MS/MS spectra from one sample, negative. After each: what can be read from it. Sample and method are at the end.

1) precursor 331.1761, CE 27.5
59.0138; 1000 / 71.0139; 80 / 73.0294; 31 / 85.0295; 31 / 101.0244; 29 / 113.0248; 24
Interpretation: Likely formula C16H28O7 ([M-H]-, ion C16H27O7-). (p = 0.97).
Peak assignments: 71.0139 = C3H3O2-; 59.0138 = C2H3O2-

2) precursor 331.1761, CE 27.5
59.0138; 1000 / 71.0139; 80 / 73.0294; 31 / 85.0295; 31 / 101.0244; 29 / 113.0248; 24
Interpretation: Likely formula C16H28O7 ([M-H]-, ion C16H27O7-). (p = 0.97).
Peak assignments: 71.0139 = C3H3O2-; 59.0138 = C2H3O2-

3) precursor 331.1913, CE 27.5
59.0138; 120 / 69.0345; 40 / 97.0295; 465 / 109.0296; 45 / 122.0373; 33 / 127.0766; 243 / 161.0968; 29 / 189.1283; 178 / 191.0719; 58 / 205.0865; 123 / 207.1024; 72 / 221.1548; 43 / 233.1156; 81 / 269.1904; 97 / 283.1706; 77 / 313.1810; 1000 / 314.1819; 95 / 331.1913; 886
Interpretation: Likely formula C20H28O4 ([M-H]-, ion C20H27O4-). (p = 0.99).
Peak assignments: 331.1913 = C20H27O4- (precursor); 313.1810 = C20H25O3- (loss of H2O); 283.1706 = C19H23O2- (loss of CH4O2); 221.1548 = C14H21O2- (loss of C6H6O2); 207.1024 = C12H15O3- (loss of C8H12O); 191.0719 = C11H11O3- (loss of C9H16O); 189.1283 = C13H17O- (loss of C7H10O3); 127.0766 = C7H11O2-; 109.0296 = C6H5O2-; 97.0295 = C5H5O2-; 69.0345 = C4H5O-; 59.0138 = C2H3O2-

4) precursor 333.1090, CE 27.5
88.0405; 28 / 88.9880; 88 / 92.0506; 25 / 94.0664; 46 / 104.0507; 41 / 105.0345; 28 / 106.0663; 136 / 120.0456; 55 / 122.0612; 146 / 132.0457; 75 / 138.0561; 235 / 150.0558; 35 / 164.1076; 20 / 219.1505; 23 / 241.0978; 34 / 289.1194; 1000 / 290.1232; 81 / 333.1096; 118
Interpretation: Likely formula C16H18N2O6 ([M-H]-, ion C16H17N2O6-). (p = 0.98).
Peak assignments: 333.1096 = C16H17N2O6- (precursor); 289.1194 = C15H17N2O4- (loss of CO2); 138.0561 = C7H8NO2- (loss of C9H9NO4); 132.0457 = C8H6NO-; 122.0612 = C7H8NO-; 120.0456 = C7H6NO-; 106.0663 = C7H8N-; 104.0507 = C7H6N-; 94.0664 = C6H8N-; 88.9880 = C2HO4-

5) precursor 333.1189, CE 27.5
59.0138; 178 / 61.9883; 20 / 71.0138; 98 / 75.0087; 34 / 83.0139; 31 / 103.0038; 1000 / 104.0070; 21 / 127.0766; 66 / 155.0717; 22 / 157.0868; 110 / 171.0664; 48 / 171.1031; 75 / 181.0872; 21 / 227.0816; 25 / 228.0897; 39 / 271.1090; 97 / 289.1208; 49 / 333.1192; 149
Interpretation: Ion formula probably C14H21O9-. (p = 0.83).
Peak assignments: 333.1192 = C14H21O9- (precursor); 171.1031 = C9H15O3- (loss of C5H6O6); 171.0664 = C8H11O4- (loss of C6H10O5); 157.0868 = C8H13O3- (loss of C6H8O6); 127.0766 = C7H11O2-; 103.0038 = C3H3O4-; 71.0138 = C3H3O2-; 59.0138 = C2H3O2-

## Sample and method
Source given for the study: Sedum alfredii
Acquired on: Q Exactive
Dataset: Reference metabolome of Sedum alfredii, several tissues, redundant spectra removed
